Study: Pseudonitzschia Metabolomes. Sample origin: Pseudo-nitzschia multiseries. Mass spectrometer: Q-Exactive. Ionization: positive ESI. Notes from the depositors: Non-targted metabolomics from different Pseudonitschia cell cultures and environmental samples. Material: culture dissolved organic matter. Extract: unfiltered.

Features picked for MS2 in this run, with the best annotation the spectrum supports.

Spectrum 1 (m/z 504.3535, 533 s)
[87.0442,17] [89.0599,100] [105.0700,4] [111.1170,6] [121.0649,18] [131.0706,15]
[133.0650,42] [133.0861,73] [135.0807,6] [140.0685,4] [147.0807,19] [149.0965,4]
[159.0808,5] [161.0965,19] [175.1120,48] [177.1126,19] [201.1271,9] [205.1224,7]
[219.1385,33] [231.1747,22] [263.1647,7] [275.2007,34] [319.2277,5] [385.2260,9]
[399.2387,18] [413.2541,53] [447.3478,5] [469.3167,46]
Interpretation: C26H50NO8+; most likely C26H46O8 as [M+NH4]+. No structure assigned.

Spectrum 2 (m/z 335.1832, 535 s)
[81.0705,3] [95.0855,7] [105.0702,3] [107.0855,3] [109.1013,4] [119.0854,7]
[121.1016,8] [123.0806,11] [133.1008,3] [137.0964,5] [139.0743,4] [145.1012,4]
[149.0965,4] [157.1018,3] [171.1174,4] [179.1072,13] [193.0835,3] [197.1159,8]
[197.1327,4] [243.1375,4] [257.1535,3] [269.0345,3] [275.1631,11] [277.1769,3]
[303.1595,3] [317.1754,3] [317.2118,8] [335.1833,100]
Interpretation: C17H28NaO5+; most likely C17H28O5 as [M+Na]+. No structure assigned.
Ranked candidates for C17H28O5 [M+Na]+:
Arteether, CCOC1OC2OC3(C)CCC4C(C)CCC(C1C)C24OO3 0.17
none of these 0.83

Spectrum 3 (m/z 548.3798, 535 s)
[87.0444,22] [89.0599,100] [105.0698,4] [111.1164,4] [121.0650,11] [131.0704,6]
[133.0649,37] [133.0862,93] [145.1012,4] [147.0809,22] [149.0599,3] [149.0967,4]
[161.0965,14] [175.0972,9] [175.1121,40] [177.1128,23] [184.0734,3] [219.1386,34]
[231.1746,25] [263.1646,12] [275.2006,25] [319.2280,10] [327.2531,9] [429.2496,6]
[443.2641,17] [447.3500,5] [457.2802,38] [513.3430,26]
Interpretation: C28H54NO9+; most likely C28H50O9 as [M+NH4]+. No structure assigned.

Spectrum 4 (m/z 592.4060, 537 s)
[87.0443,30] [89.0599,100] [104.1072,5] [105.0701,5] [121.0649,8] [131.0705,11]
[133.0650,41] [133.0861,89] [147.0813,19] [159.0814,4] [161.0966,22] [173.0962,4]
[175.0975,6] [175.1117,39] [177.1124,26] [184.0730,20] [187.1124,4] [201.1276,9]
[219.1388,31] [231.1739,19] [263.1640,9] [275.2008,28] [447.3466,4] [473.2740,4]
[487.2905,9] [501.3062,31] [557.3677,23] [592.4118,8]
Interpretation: C30H58NO10+; most likely C30H54O10 as [M+NH4]+. No structure assigned.

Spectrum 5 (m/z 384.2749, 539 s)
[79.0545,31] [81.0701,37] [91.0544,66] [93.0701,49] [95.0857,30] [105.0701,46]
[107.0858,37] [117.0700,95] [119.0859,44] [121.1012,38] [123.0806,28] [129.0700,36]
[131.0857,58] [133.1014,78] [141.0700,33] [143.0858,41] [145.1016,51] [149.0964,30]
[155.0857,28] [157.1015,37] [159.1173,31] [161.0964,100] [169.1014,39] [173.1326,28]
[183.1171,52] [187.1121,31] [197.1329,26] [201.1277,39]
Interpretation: Composition C21H38NO5+; not identified further.

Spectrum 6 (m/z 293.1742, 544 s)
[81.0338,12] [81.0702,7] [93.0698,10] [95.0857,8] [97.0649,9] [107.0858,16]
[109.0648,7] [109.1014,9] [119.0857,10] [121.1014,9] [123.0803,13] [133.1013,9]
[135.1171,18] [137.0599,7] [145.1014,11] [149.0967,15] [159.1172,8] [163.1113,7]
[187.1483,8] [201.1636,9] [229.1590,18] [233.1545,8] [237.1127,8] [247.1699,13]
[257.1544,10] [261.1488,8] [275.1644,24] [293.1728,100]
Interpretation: No annotation.

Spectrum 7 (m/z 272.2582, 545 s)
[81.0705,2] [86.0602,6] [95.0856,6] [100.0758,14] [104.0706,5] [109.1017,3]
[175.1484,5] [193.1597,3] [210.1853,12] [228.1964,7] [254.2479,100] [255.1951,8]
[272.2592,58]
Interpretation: C16H34NO2+; most likely C16H33NO2 as [M+H]+. No structure assigned.

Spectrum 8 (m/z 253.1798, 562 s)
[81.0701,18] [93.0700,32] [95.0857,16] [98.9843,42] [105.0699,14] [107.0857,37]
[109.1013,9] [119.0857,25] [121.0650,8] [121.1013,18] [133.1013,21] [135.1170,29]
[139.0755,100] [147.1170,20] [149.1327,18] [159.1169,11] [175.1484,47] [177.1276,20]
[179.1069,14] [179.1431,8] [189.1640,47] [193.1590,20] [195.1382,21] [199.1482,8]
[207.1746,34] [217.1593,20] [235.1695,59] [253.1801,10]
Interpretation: Level 3: related to the [M+H]+ ion of parthenolide, C=C1C(=O)OC2C1CCC(C)=CCCC1(C)OC21, with +H4 (+4.0313 Da). 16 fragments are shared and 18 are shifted. Formula C15H24O3, [M+H]+. The scaffold is a hypothesis.

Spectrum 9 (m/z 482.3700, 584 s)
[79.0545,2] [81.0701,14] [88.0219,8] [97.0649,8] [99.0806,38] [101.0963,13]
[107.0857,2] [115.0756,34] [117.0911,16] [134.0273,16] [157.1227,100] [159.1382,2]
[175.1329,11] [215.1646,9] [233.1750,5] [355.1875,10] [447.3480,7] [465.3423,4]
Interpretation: Main product ions: 157.1227 C9H17O2+, 115.0756 C6H11O2+, 99.0806 C6H11O+. C24H52NO8+; most likely C24H48O8 as [M+NH4]+. No structure assigned.
Ranked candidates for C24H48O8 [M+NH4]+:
C=CCOCC(C)OCC(C)OCC(C)OCC(C)OCC(C)OCC(C)OCC(C)O (in silico) 0.16
1,5,9,13,17,21,25,29-octaoxacyclodotriacontane, C1COCCCOCCCOCCCOCCCOCCCOCCCOCCCOC1 0.05
CCC(C)(C)C(=O)OCCCOCCCOCCCOCCCOCCCOCCCO 0.05
none of these 0.74

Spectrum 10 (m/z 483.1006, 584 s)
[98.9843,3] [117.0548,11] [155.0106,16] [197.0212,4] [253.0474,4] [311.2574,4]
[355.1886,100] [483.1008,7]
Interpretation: No confident match or formula.

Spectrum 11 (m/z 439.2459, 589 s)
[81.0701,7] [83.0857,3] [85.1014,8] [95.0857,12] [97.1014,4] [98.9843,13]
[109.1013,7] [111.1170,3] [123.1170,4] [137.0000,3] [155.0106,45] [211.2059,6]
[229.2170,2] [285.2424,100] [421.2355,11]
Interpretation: Main product ions: 285.2424 C17H33O3+, 155.0106 C3H8O5P+. Composition C20H40O8P+; not identified further. Class: Glycerophospholipids.

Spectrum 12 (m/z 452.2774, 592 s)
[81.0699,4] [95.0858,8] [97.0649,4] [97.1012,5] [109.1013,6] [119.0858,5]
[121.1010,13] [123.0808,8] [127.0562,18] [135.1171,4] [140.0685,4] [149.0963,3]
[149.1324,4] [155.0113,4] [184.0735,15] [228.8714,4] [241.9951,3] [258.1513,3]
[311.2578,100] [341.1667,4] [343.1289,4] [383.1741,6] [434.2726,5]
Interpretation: Peaks explained: 311.2578 C19H35O3+, 184.0735 C5H15NO4P+, 121.1010 C9H13+, 95.0858 C7H11+. Composition C21H43NO7P+; not identified further. Class: Glycerophospholipids.

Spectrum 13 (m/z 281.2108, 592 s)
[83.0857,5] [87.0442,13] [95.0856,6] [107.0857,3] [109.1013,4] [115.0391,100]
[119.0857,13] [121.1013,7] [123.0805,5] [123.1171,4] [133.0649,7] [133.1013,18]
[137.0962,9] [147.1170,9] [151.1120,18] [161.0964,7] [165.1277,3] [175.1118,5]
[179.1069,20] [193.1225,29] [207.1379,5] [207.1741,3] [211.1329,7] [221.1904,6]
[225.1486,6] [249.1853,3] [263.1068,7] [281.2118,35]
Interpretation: Peaks explained: 193.1225 C12H17O2+, 179.1069 C11H15O2+, 151.1120 C10H15O+, 115.0391 C5H7O3+. Composition C17H29O3+; not identified further.

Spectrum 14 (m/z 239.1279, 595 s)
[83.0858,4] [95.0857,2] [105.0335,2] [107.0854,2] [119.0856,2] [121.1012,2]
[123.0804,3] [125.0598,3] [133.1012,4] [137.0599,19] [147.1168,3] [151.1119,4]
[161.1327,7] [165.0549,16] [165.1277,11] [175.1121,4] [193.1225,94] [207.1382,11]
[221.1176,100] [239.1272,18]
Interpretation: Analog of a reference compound (CC(C(=O)O)=C1CCC2(C)CCC(O)C(C)C2C1=O); mass difference -28.0313, -C2H4. (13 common, 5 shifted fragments) Likely C13H18O4, observed as [M+H]+. Treat the relationship as a lead only.

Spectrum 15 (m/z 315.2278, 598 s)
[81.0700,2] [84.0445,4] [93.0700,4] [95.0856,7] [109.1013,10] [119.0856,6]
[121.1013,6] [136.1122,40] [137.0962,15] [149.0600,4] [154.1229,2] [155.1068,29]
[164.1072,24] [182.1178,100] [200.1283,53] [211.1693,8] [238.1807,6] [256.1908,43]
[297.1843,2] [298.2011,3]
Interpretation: Composition C16H31N2O4+; not identified further.

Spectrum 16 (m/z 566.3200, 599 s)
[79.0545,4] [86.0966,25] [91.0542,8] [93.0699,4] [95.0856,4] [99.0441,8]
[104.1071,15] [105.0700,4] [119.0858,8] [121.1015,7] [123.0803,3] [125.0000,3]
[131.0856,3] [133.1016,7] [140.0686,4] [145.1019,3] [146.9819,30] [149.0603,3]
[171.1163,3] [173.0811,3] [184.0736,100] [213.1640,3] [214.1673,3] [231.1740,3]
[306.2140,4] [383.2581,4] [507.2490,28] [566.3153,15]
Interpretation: Composition C28H50NNaO7P+; not identified further. Class: Glycerophospholipids.

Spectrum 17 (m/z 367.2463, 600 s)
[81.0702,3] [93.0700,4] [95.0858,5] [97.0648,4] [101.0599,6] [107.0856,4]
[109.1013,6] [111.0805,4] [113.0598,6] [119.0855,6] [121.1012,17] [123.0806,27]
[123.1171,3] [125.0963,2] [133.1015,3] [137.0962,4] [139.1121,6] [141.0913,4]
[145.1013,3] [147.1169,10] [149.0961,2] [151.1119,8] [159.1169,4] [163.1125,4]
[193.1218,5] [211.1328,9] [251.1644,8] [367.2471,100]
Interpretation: Peaks explained: 251.1644 C15H23O3+, 211.1328 C12H19O3+, 151.1119 C10H15O+, 147.1169 C11H15+, 123.0806 C8H11O+, 121.1012 C9H13+. Composition C21H35O5+; not identified further.

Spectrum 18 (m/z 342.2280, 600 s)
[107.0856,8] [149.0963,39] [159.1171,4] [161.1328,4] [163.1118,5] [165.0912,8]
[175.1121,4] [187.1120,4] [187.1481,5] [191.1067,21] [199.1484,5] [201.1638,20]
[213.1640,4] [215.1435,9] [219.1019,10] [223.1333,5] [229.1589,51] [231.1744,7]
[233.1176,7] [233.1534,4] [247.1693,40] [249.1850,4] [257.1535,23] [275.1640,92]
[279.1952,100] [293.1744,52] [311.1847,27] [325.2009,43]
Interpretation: Composition C18H32NO5+; not identified further.

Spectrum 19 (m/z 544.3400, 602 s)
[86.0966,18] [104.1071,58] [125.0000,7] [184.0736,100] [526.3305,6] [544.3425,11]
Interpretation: Lipid: LPC 20:4 (C28H50NO7P, [M+H]+).

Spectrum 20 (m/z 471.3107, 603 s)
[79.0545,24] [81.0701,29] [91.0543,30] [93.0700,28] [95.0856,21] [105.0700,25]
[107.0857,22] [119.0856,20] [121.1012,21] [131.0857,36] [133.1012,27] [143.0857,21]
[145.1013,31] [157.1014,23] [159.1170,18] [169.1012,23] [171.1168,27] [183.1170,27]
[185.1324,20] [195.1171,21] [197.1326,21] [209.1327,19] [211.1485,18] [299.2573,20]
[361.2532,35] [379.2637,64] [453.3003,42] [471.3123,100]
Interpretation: Composition C29H43O5+; not identified further.

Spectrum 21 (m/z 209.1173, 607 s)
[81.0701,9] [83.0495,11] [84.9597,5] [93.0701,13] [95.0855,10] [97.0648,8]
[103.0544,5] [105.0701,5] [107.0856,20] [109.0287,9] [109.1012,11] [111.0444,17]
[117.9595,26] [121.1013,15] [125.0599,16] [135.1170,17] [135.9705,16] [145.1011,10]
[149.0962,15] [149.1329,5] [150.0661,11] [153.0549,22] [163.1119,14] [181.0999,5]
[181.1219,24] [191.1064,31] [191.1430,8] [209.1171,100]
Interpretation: Fragment formulas: 191.1064 C12H15O2+, 181.1219 C11H17O2+, 153.0549 C8H9O3+, 135.1170 C10H15+, 111.0444 C6H7O2+, 107.0856 C8H11+. Composition C12H17O3+; not identified further.

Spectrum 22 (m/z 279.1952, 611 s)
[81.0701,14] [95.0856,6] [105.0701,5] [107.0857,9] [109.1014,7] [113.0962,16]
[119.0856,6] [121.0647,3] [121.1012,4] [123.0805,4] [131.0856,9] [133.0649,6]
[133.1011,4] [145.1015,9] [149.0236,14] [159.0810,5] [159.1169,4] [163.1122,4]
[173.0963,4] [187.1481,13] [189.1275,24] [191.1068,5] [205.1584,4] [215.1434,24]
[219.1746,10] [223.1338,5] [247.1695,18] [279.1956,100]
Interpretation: Composition C17H27O3+; not identified further.
